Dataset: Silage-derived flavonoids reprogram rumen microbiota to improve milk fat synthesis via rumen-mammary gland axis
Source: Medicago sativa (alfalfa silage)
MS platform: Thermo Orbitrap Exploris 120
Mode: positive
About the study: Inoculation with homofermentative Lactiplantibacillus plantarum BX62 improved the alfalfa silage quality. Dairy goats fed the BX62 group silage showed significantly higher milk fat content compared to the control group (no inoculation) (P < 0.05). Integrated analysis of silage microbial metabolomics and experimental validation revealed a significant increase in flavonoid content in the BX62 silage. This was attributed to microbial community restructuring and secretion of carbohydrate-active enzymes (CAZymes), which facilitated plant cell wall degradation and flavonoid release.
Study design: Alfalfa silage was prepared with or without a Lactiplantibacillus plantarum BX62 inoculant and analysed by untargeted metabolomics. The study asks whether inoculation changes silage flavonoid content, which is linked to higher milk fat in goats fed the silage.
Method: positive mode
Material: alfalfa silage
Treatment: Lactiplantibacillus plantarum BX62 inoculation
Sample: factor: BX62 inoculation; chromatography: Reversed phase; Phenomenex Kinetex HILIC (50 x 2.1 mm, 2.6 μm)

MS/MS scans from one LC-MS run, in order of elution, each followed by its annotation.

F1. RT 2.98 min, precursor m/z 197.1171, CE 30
**> 70 %** 197.1171 [precursor]
**30–70 %** 107.0855 [C8H11+ (C3H6O3 lost)],179.1067 [C11H15O2+ (H2O lost)],167.1067
**10–30 %** 133.1012 [C10H13+ (CH2O2 + H2O lost)],155.9743,151.1118 [C10H15O+ (CH2O2 lost)],161.0962 [C11H13O+ (2 H2O lost)]
**≤ 10 %** 121.1012,119.0856 [C9H11+ (C2H6O3 lost)],149.0961,93.0700 [C7H9+],132.9583,137.0599 [C8H9O2+ (C3H8O lost)],111.9844,135.1168 [C10H15+ (CH2O3 lost)],81.0699 [C6H9+],105.0698 [C8H9+ (C3H8O3 lost)]
Interpretation: C11H16O3, [M+H]+: Loliolide or an isomer (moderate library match). C12(C)CC(O)CC(C)(C)C1=CC(=O)O2

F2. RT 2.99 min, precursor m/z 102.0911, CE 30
**> 70 %** 102.0913 [precursor]
**30–70 %** 60.0444 [C2H6NO+ (C3H6 lost)],84.0807 [C5H10N+ (H2O lost)],79.0179
**10–30 %** 70.0126,58.0651 [C3H8N+ (C2H4O lost)],86.0964
**≤ 10 %** 56.0495 [C3H6N+ (C2H6O lost)],57.0699 [C4H9+ (CH3NO lost)],85.0648 [C5H9O+ (NH3 lost)],42.0339 [C2H4N+ (C3H8O lost)],56.9648,88.0231,85.0284,59.0491 [C3H7O+ (C2H5N lost)],61.0072,43.0179 [C2H3O+ (C3H9N lost)],86.0256
Interpretation: The ion is C5H12NO+. May be an in-source fragment.

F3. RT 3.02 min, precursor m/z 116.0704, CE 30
**> 70 %** 70.0651 [C4H8N+ (CH2O2 lost)],116.0705 [precursor]
Interpretation: The ion is C5H10NO2+. Likely class: Carboxylic acids and derivatives. May be an in-source fragment.

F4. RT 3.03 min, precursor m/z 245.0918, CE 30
**> 70 %** 159.0917 [C10H11N2+ (C3H2O3 lost)]
**30–70 %** 227.0816 [C13H11N2O2+ (H2O lost)],245.0912 [precursor],185.0709 [C11H9N2O+ (C2H4O2 lost)]
**10–30 %** 184.0757 [C12H10NO+ (CH3NO2 lost)],201.1023 [C12H13N2O+ (CO2 lost)],132.0807 [C9H10N+],200.0711 [C12H10NO2+ (CH3NO lost)]
**≤ 10 %** 120.0808 [C8H10N+],160.0953,160.0760 [C10H10NO+ (C3H3NO2 lost)],70.0652 [C4H8N+],228.0851,186.0740,158.0832,170.0594,199.0884,86.0965
Interpretation: The ion is C13H13N2O3+.

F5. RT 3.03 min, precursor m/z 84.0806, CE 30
**> 70 %** 42.0338 [C2H4N+ (C3H6 lost)]
**10–30 %** 84.0807 [precursor]
**≤ 10 %** 43.0543 [C3H7+ (C2H3N lost)],55.0543 [C4H7+ (CH3N lost)],41.0386,59.0492
Interpretation: The ion is C5H10N+. May be an in-source fragment.

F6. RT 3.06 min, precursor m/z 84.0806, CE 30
**> 70 %** 42.0338 [C2H4N+ (C3H6 lost)]
**≤ 10 %** 84.0807 [precursor],43.0543 [C3H7+ (C2H3N lost)],43.0372,44.0495 [C2H6N+ (C3H4 lost)],41.0386 [C3H5+ (C2H5N lost)],59.0491
Interpretation: The ion is C5H10N+. Likely class: Organonitrogen compounds.

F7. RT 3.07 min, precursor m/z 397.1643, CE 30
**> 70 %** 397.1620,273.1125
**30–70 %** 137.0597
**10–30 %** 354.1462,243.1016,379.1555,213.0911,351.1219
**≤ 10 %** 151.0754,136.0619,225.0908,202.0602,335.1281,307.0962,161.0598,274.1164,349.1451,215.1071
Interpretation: Not annotated.

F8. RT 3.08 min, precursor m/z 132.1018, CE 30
**> 70 %** 86.0963 [C5H12N+ (CH2O2 lost)]
**10–30 %** 132.1018 [precursor]
**≤ 10 %** 105.0698,87.0996,91.0541
Interpretation: Ion C6H14NO2+, likely [M+H]+ of C6H13NO2; structure open. Likely class: Carboxylic acids and derivatives.
Chance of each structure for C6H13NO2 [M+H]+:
2-(propylamino)propanoic acid, CCCNC(C)C(=O)O, p=7%
Leucine, CC(C)CC(N)C(=O)O, p=7%
not listed, p=86%

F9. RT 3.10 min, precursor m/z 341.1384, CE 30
**> 70 %** 151.0754 [C9H11O2+]
**30–70 %** 161.0597 [C10H9O2+],341.1415 [precursor]
**10–30 %** 187.0755 [C12H11O2+],309.1120 [C19H17O4+ (CH4O lost)],281.1174 [C18H17O3+ (C2H4O2 lost)],147.0442 [C9H7O2+],175.0753 [C11H11O2+],167.0701 [C9H11O3+],311.1292
**≤ 10 %** 173.0596 [C11H9O2+],323.1285 [C20H19O4+ (H2O lost)],176.0827,137.0596 [C8H9O2+],323.1841,277.0859 [C18H13O3+ (C2H8O2 lost)],249.0910 [C17H13O2+ (C3H8O3 lost)],129.0701 [C10H9+]
Interpretation: The ion is C20H21O5+.
Chance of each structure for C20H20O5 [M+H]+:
COc1ccc(C2Oc3ccc(C=CC=O)cc3C2CO)cc1OC (in silico), p=10%
not listed, p=90%

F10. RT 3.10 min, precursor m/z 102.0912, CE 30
**> 70 %** 102.0913 [precursor]
**30–70 %** 84.0807 [C5H10N+ (H2O lost)],60.0444 [C2H6NO+ (C3H6 lost)]
**10–30 %** 79.0178,58.0651 [C3H8N+ (C2H4O lost)],70.0126
**≤ 10 %** 86.0964,85.0648 [C5H9O+ (NH3 lost)],56.0495 [C3H6N+ (C2H6O lost)],57.0699 [C4H9+ (CH3NO lost)],56.9648,61.0073,42.0338 [C2H4N+ (C3H8O lost)],88.0231,59.0604,85.0284,59.0492,41.0386
Interpretation: The ion is C5H12NO+.

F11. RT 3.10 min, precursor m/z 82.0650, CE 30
**> 70 %** 41.0386 [C3H5+ (C2H3N lost)]
**30–70 %** 55.0543 [C4H7+ (HCN lost)]
**10–30 %** 82.0652 [precursor],79.0179,70.0126,56.9648,42.0339 [C2H4N+ (C3H4 lost)],79.0542
**≤ 10 %** 40.0263,61.0072,71.0291,53.0386,59.0492
Interpretation: The ion is C5H8N+.

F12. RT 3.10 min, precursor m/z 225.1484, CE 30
**> 70 %** 149.0961 [C10H13O+ (C3H8O2 lost)],99.0440 [C5H7O2+],225.1481 [precursor]
**30–70 %** 207.1381 [C13H19O2+ (H2O lost)],183.1378 [C11H19O2+ (C2H2O lost)],189.1274 [C13H17O+ (2 H2O lost)],121.1011 [C9H13+],107.0856 [C8H11+]
**10–30 %** 167.1066 [C10H15O2+ (C3H6O lost)],137.0961 [C9H13O+ (C4H8O2 lost)],71.0492 [C4H7O+],109.0647 [C7H9O+],123.0806 [C8H11O+],147.1169 [C11H15+ (C2H6O3 lost)],165.1274 [C11H17O+ (C2H4O2 lost)],161.1324 [C12H17+ (CH2O2 + H2O lost)],123.1169 [C9H15+],97.0648 [C6H9O+]
Interpretation: The ion is C13H21O3+.

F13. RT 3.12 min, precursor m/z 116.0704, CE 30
**> 70 %** 70.0651 [C4H8N+ pyrrolinium (proline/pyrrolidine immonium)],116.0705 [precursor]
Interpretation: Best structure, with high confidence: Proline, O=C(O)C1CCCN1 (C5H9NO2, [M+H]+).
Chance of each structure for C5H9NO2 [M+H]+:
Proline, O=C(O)C1CCCN1, p=92%
not listed, p=8%

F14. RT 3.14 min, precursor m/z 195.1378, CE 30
**> 70 %** 81.0699 [C6H9+],135.1168 [C10H15+ (C2H4O2 lost)]
**30–70 %** 195.1378 [precursor],177.1275 [C12H17O+ (H2O lost)],95.0855 [C7H11+],93.0698 [C7H9+],149.1325 [C11H17+ (CH2O2 lost)],153.0910 [C9H13O2+ (C3H6 lost)],159.1168 [C12H15+ (2 H2O lost)]
**10–30 %** 67.0543 [C5H7+],107.0855 [C8H11+ (C4H8O2 lost)],133.1012 [C10H13+ (C2H6O2 lost)],79.0542 [C6H7+],97.0648 [C6H9O+ (C6H10O lost)]
**≤ 10 %** 111.0804 [C7H11O+ (C5H8O lost)],69.0699 [C5H9+],121.1012 [C9H13+ (C3H6O2 lost)],131.0855 [C10H11+ (C2H8O2 lost)]
Interpretation: The ion is C12H19O2+.

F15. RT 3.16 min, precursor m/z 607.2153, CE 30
**> 70 %** 607.2154 [precursor]
**10–30 %** 410.1339 [C21H23NaO7+•]
**≤ 10 %** 392.1235 [C21H21NaO6+•],411.1391,395.1102 [C20H20NaO7+],380.1234 [C20H21NaO6+•],577.2038 [C30H34NaO10+ (CH2O lost)],377.0998 [C20H18NaO6+],361.1048 [C20H18NaO5+],381.1302 [C20H22NaO6+],393.1292,559.1957,423.1434,232.0715,363.1203,379.1127,177.0534
Interpretation: Ion C31H36NaO11+, likely [M+Na]+ of C31H36O11; structure open.
Chance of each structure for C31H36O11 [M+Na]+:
buddlenol B, COc1cc(C(O)C(CO)Oc2c(OC)cc(C3Oc4c(OC)cc(C=CCO)cc4C3CO)cc2OC)ccc1O, p=47%
not listed, p=53%

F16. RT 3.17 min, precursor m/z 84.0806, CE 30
**> 70 %** 42.0339 [C2H4N+ (C3H6 lost)]
**≤ 10 %** 84.0808 [precursor],43.0543 [C3H7+ (C2H3N lost)],55.0543 [C4H7+ (CH3N lost)],41.0386,59.0492
Interpretation: The ion is C5H10N+. May be an in-source fragment.

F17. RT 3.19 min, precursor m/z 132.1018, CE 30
**> 70 %** 86.0964 [C5H12N+ (CH2O2 lost)]
**10–30 %** 132.1019 [precursor]
**≤ 10 %** 87.0996,105.0699
Interpretation: Ion C6H14NO2+, likely [M+H]+ of C6H13NO2; structure open.
Chance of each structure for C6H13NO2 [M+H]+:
2-(propylamino)propanoic acid, CCCNC(C)C(=O)O, p=7%
Leucine, CC(C)CC(N)C(=O)O, p=7%
not listed, p=86%

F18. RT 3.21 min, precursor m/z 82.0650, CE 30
**> 70 %** 41.0386 [C3H5+ (C2H3N lost)]
**30–70 %** 55.0543 [C4H7+ (HCN lost)],82.0652 [precursor]
**10–30 %** 79.0179,70.0126,42.0339 [C2H4N+ (C3H4 lost)]
**≤ 10 %** 56.9649,79.0543,40.0264,53.0387,59.0492,71.0291
Interpretation: The ion is C5H8N+.

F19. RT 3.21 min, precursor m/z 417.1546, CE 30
**> 70 %** 167.0703 [C9H11O3+]
**30–70 %** 417.1550 [precursor],181.0495 [C9H9O4+],191.0703 [C11H11O3+]
**10–30 %** 387.1437 [C21H23O7+ (CH2O lost)],173.0597 [C11H9O2+],233.0809 [C13H13O4+]
**≤ 10 %** 235.0963 [C13H15O4+],328.2839,205.0854 [C12H13O3+],399.3668,72.0808,310.2741,168.0741,131.0494 [C9H7O+],84.0807,163.0755,195.0647
Interpretation: The ion is C22H25O8+.

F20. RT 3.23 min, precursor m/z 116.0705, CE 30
**> 70 %** 70.0651 [C4H8N+ pyrrolinium (proline/pyrrolidine immonium)],116.0706 [precursor]
Interpretation: Best structure, with high confidence: Proline, O=C(O)C1CCCN1 (C5H9NO2, [M+H]+). Likely class: Carboxylic acids and derivatives.
Chance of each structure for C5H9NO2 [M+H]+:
Proline, O=C(O)C1CCCN1, p=92%
not listed, p=8%

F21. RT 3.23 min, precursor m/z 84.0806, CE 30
**> 70 %** 42.0339 [C2H4N+ (C3H6 lost)]
**≤ 10 %** 43.0543 [C3H7+ (C2H3N lost)],84.0808 [precursor],43.0372,41.0386 [C3H5+ (C2H5N lost)],44.0495,59.0492
Interpretation: The ion is C5H10N+.

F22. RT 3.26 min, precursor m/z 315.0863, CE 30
**> 70 %** 315.0867 [precursor],177.0546 [C10H9O3+]
**10–30 %** 121.0648 [C8H9O+],178.0580,300.0631 [C16H12O6+•],145.0285 [C9H5O2+]
**≤ 10 %** 122.0681,146.0321,287.0560,301.0671,283.0976
Interpretation: Ion C17H15O6+, likely [M+H]+ of C17H14O6; structure open.

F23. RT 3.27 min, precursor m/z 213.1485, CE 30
**> 70 %** 213.1483 [precursor]
**30–70 %** 97.0648 [C6H9O+],195.1381 [C12H19O2+ (H2O lost)]
**10–30 %** 71.0492 [C4H7O+],97.1012 [C7H13+],125.0962 [C8H13O+ (C4H8O2 lost)],83.0856 [C6H11+]
**≤ 10 %** 55.0544 [C4H7+],81.0699 [C6H9+],67.0543 [C5H7+],109.1012 [C8H13+],107.0855 [C8H11+],93.0699 [C7H9+],87.0441 [C4H7O2+],95.0856 [C7H11+],177.1275,135.1168 [C10H15+ (C2H6O3 lost)],79.0542 [C6H7+]
Interpretation: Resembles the [M+H-2H2O]+ spectrum of 12-Hydroxy lauric acid (O=C(O)CCCCCCCCCCCO, m/z 181.1587); the precursor differs by +O2. Ion formula C12H21O3+. Treat the relationship as a lead only.

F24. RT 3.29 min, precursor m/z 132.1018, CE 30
**> 70 %** 86.0964 [C5H12N+ (CH2O2 lost)]
**10–30 %** 132.1019 [precursor]
**≤ 10 %** 87.0997,105.0700
Interpretation: Ion C6H14NO2+, likely [M+H]+ of C6H13NO2; structure open.
Chance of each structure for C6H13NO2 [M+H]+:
2-(propylamino)propanoic acid, CCCNC(C)C(=O)O, p=7%
Leucine, CC(C)CC(N)C(=O)O, p=7%
not listed, p=86%

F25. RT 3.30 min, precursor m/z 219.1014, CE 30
**> 70 %** 219.1019 [precursor]
**30–70 %** 189.0910 [C12H13O2+ (CH2O lost)]
**10–30 %** 201.0912 [C13H13O2+ (H2O lost)],174.0676 [C11H10O2+•],159.0805 [C11H11O+ (C2H4O2 lost)],159.1169,131.0856 [C10H11+ (C3H4O3 lost)],191.1430,201.1277
**≤ 10 %** 157.0648 [C11H9O+ (C2H6O2 lost)],141.0700 [C11H9+ (C2H6O3 lost)],173.1326,133.1012 [C10H13+ (C3H2O3 lost)],175.0750 [C11H11O2+ (C2H4O lost)],169.0643 [C12H9O+ (CH6O2 lost)],129.0699 [C10H9+ (C3H6O3 lost)],105.0699 [C8H9+],191.1075 [C12H15O2+ (CO lost)]
Interpretation: The ion is C13H15O3+.

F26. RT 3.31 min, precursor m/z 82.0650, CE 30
**> 70 %** 41.0386 [C3H5+ (C2H3N lost)]
**30–70 %** 55.0543 [C4H7+ (HCN lost)]
**10–30 %** 82.0652 [precursor],42.0339 [C2H4N+ (C3H4 lost)],79.0542
**≤ 10 %** 79.0178,70.0126,56.9648,40.0263,59.0492,53.0387
Interpretation: The ion is C5H8N+.

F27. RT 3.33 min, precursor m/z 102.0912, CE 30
**> 70 %** 102.0913 [precursor]
**30–70 %** 84.0808 [C5H10N+ (H2O lost)],60.0444 [C2H6NO+ (C3H6 lost)],79.0179
**10–30 %** 70.0126,58.0652 [C3H8N+ (C2H4O lost)]
**≤ 10 %** 56.0495 [C3H6N+ (C2H6O lost)],85.0648 [C5H9O+ (NH3 lost)],42.0339 [C2H4N+ (C3H8O lost)],57.0700 [C4H9+ (CH3NO lost)],61.0073,86.0964,56.9649,43.0543 [C3H7+ (C2H5NO lost)],59.0604,41.0386 [C3H5+ (C2H7NO lost)],85.0284,88.0232
Interpretation: The ion is C5H12NO+.

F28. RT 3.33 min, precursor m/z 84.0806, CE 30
**> 70 %** 42.0339 [C2H4N+ (C3H6 lost)]
**≤ 10 %** 84.0808 [precursor],43.0543 [C3H7+ (C2H3N lost)],55.0543 [C4H7+ (CH3N lost)],41.0386 [C3H5+ (C2H5N lost)],59.0492
Interpretation: The ion is C5H10N+.

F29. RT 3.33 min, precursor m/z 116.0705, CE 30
**> 70 %** 70.0651 [C4H8N+ pyrrolinium (proline/pyrrolidine immonium)],116.0706 [precursor]
Interpretation: Best structure, with high confidence: Proline, O=C(O)C1CCCN1 (C5H9NO2, [M+H]+).
Chance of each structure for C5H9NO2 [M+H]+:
Proline, O=C(O)C1CCCN1, p=92%
not listed, p=8%
